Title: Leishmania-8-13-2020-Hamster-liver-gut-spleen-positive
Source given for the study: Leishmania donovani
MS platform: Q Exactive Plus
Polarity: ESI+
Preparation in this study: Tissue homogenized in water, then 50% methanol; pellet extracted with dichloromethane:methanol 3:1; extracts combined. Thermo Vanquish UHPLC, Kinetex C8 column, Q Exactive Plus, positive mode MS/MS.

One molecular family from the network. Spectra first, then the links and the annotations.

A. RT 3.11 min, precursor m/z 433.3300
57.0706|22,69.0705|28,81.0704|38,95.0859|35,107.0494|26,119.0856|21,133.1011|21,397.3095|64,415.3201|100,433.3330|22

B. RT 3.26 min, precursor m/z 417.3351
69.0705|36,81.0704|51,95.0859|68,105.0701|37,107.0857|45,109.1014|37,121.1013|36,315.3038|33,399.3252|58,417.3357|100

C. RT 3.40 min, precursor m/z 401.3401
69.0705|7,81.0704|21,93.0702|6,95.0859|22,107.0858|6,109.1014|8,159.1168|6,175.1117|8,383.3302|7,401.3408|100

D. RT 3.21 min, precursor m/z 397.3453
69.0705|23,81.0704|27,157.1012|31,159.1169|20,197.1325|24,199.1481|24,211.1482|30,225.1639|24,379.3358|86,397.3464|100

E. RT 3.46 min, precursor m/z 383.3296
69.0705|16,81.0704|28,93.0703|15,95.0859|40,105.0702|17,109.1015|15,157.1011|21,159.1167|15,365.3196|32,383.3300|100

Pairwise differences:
C = E +H2O (18.0105)
B = C +O (15.9950)
A = C +O2 (31.9899)
D = E +CH2 (14.0157)

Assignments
C: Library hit: 7-Oxocholesterol; C27H44O2; [M+H]+; CC(C)CCCC(C)C1CCC2C3C(=O)C=C4CC(O)CCC4(C)C3CCC12C.
E: Composition C27H43O+; not identified further. Likely class: Steroids and steroid derivatives.
B: Composition C27H45O3+; not identified further.
A: Level 3: related to the [M+H-H2O]+ ion of cholestan-6-oxo-3,5-diol (LMST01010126), CC(C)CCCC(C)C1CCC2C3CC(=O)C4(O)CC(O)CCC4(C)C3CCC12C, with +O2 (+31.9898 Da). That gives C27H45O4+. Treat the relationship as a lead only.
D: Composition C28H45O+; not identified further.
